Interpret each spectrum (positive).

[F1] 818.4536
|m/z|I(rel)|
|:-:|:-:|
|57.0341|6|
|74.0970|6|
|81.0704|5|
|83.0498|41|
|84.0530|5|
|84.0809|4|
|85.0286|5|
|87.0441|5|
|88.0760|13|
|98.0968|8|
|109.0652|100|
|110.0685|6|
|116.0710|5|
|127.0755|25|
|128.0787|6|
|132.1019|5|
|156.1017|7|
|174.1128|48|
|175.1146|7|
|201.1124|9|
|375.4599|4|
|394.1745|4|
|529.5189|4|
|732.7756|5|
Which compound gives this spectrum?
Ion C40H68NO16+, likely [M+H]+ of C40H67NO16; structure open. Confidence 0.95. It comes off at 346 s.
Fragment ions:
  201.1124 C10H17O4+
  174.1128 C8H16NO3+
  156.1017 C8H14NO2+
  132.1019 C6H14NO2+
  127.0755 C7H11O2+
  116.0710 C5H10NO2+
  109.0652 C7H9O+
  98.0968 C6H12N+
  88.0760 C4H10NO+
  87.0441 C4H7O2+
  85.0286 C4H5O2+
  83.0498 C5H7O+
  81.0704 C6H9+
  74.0970 C4H12N+
  57.0341 C3H5O+

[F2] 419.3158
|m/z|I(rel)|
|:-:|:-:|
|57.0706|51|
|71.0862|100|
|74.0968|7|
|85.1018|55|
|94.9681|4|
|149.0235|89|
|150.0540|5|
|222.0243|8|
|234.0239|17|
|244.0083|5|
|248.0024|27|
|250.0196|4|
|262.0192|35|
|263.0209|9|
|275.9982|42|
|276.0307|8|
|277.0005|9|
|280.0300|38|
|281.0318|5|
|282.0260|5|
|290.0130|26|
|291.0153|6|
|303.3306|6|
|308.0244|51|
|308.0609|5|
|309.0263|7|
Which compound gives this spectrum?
Ion C26H43O4+, likely [M+H]+ of C26H42O4; structure open. Class: Benzene and substituted derivatives. Confidence 0.96. It comes off at 291 s.
Fragment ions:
  149.0235 C8H5O3+
  85.1018 C6H13+
  71.0862 C5H11+
  57.0706 C4H9+
Chance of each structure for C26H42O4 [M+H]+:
  0.26 Maxacalcitol, C=C1C(=CC=C2CCCC3(C)C2CCC3C(C)OCCC(C)(C)O)CC(O)CC1O
  0.10 Octyl decyl phthalate, CCCCCCCCCCOC(=O)c1ccccc1C(=O)OCCCCCCCC
  0.08 Diisononyl phthalate, CC(C)CCCCCCOC(=O)c1ccccc1C(=O)OCCCCCCC(C)C
  0.56 other

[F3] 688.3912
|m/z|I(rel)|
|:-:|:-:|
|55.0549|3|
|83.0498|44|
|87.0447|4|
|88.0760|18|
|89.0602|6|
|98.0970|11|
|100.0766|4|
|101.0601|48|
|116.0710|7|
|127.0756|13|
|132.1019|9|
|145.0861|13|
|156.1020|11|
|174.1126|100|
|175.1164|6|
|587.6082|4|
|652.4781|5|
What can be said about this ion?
Ion C34H58NO13+, likely [M+H]+ of C34H57NO13; structure open. Class: Organooxygen compounds. Confidence 0.98. It comes off at 283 s.
Fragment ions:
  174.1126 C8H16NO3+
  156.1020 C8H14NO2+
  145.0861 C7H13O3+
  132.1019 C6H14NO2+
  127.0756 C7H11O2+
  116.0710 C5H10NO2+
  101.0601 C5H9O2+
  100.0766 C5H10NO+
  98.0970 C6H12N+
  89.0602 C4H9O2+
  88.0760 C4H10NO+
  83.0498 C5H7O+

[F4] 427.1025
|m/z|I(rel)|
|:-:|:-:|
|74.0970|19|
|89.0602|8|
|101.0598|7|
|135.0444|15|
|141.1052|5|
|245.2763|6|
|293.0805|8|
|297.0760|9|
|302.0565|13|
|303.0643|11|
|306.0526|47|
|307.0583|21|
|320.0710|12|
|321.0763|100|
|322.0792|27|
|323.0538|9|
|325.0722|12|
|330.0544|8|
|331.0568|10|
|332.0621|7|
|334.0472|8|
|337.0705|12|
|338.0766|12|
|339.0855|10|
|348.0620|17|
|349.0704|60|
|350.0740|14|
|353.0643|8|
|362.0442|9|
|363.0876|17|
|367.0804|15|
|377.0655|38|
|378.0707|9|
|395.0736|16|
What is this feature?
Ion C22H19O9+, likely [M+H]+ of C22H18O9; structure open. Confidence 0.96. It comes off at 311 s.
Fragment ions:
  377.0655 C21H13O7+
  363.0876 C21H15O6+
  349.0704 C20H13O6+
  337.0705 C19H13O6+
  325.0722 C18H13O6+
  321.0763 C19H13O5+
  306.0526 C18H10O5+•
  297.0760 C17H13O5+
  293.0805 C18H13O4+
  135.0444 C8H7O2+
  101.0598 C5H9O2+
  89.0602 C4H9O2+

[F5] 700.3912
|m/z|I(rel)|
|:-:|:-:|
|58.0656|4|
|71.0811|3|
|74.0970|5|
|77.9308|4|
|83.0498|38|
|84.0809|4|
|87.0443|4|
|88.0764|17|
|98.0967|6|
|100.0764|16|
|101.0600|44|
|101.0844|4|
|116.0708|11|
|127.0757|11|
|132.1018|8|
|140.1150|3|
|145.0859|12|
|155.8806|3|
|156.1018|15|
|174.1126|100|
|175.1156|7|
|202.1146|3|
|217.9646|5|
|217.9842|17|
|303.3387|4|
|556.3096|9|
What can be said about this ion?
Ion C35H58NO13+, likely [M+H]+ of C35H57NO13; structure open. Class: Organooxygen compounds. Confidence 0.97. It comes off at 297 s.
Fragment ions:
  174.1126 C8H16NO3+
  156.1018 C8H14NO2+
  145.0859 C7H13O3+
  132.1018 C6H14NO2+
  127.0757 C7H11O2+
  116.0708 C5H10NO2+
  101.0600 C5H9O2+
  100.0764 C5H10NO+
  98.0967 C6H12N+
  88.0764 C4H10NO+
  84.0809 C5H10N+
  83.0498 C5H7O+
  74.0970 C4H12N+

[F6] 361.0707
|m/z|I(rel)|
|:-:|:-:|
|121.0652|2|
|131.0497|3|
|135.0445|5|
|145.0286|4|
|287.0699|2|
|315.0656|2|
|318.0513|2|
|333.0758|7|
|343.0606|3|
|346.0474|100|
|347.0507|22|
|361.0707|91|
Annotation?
The ion is C21H13O6+. Possibly formed in the source. Confidence 0.97. It comes off at 290 s.
Fragment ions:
  361.0707 C21H13O6+ (precursor)
  333.0758 C20H13O5+
  145.0286 C9H5O2+

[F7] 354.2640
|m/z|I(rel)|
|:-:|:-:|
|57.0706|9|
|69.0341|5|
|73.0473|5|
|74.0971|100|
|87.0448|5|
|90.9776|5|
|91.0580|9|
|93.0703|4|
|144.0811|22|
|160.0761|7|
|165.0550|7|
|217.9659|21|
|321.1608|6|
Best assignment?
The ion is C20H36NO4+. Confidence 0.94. It comes off at 328 s.
Fragment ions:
  165.0550 C9H9O3+
  160.0761 C10H10NO+
  93.0703 C7H9+
  87.0448 C4H7O2+
  69.0341 C4H5O+
  57.0706 C4H9+

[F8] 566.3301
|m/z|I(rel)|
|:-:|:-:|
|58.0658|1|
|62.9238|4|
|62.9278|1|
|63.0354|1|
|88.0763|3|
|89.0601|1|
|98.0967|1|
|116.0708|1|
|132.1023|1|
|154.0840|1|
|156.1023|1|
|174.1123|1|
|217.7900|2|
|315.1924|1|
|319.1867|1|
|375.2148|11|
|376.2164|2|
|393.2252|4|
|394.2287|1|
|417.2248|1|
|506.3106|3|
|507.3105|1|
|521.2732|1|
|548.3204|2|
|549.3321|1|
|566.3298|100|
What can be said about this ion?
Ion C28H49NNaO9+, likely [M+Na]+ of C28H49NO9; structure open. Confidence 0.97. It comes off at 279 s.
Fragment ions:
  566.3298 C28H49NNaO9+ (precursor)
  548.3204 C28H47NNaO8+
  521.2732 C26H42NaO9+
  506.3106 C26H45NNaO7+
  417.2248 C22H34NaO6+
  393.2252 C20H34NaO6+
  375.2148 C20H32NaO5+
  174.1123 C8H16NO3+
  156.1023 C8H14NO2+
  154.0840 C6H13NNaO2+
  132.1023 C6H14NO2+
  116.0708 C5H10NO2+
  98.0967 C6H12N+
  89.0601 C4H9O2+
  88.0763 C4H10NO+
  58.0658 C3H8N+

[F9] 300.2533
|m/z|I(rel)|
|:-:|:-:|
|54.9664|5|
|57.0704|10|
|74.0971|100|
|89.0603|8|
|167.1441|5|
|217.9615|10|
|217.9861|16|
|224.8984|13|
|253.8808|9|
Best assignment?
The ion is C17H34NO3+. Confidence 1.00. It comes off at 355 s.
Fragment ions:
  167.1441 C11H19O+
  74.0971 C4H12N+
  57.0704 C4H9+

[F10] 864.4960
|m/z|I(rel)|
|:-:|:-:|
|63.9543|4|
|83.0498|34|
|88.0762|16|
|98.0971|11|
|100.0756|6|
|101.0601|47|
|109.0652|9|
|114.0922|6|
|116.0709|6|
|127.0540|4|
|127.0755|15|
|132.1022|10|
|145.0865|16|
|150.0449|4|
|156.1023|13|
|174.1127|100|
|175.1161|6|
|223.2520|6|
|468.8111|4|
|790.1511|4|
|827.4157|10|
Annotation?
Ion C42H74NO17+, likely [M+H]+ of C42H73NO17; structure open. Confidence 0.97. It comes off at 322 s.
Fragment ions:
  174.1127 C8H16NO3+
  156.1023 C8H14NO2+
  145.0865 C7H13O3+
  132.1022 C6H14NO2+
  127.0755 C7H11O2+
  127.0540 C10H7+
  116.0709 C5H10NO2+
  114.0922 C6H12NO+
  109.0652 C7H9O+
  101.0601 C5H9O2+
  100.0756 C5H10NO+
  98.0971 C6H12N+
  88.0762 C4H10NO+
  83.0498 C5H7O+

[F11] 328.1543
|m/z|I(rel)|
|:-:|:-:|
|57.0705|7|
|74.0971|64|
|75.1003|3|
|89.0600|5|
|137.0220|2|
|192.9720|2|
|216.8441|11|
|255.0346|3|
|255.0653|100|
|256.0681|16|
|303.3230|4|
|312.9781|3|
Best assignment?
The ion is C19H22NO4+. Confidence 0.96. It comes off at 338 s.
Fragment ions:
  255.0653 C15H11O4+
  57.0705 C4H9+

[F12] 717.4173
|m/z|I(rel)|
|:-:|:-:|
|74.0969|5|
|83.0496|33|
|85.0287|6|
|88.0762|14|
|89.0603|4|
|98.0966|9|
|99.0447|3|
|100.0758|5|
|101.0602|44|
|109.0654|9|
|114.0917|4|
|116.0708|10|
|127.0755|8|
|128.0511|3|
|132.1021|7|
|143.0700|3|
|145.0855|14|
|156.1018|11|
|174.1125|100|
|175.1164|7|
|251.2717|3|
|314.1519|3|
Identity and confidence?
Ion C35H61N2O13+, likely [M+NH4]+ of C35H57NO13; structure open. Class: Organooxygen compounds. Confidence 0.92. It comes off at 270 s.
Fragment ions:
  174.1125 C8H16NO3+
  156.1018 C8H14NO2+
  145.0855 C7H13O3+
  132.1021 C6H14NO2+
  127.0755 C7H11O2+
  116.0708 C5H10NO2+
  109.0654 C7H9O+
  101.0602 C5H9O2+
  100.0758 C5H10NO+
  98.0966 C6H12N+
  89.0603 C4H9O2+
  88.0762 C4H10NO+
  85.0287 C4H5O2+
  83.0496 C5H7O+
  74.0969 C4H12N+

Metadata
MS platform: Q Exactive HF
Study design: A commercial natural products pool at 5 ug/mL was analysed by LC-MS/MS with data-dependent acquisition. Individual DDA parameters (AGC target, collision energy, Top N, exclusion, isolation window, resolution, microscans) were varied to find the best settings.
Preparation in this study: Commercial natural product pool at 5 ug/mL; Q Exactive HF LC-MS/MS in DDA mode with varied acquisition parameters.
Method: DDA, isolation window setting 4
Dose: 5 ug/mL
Material: commercial natural products pool
Project: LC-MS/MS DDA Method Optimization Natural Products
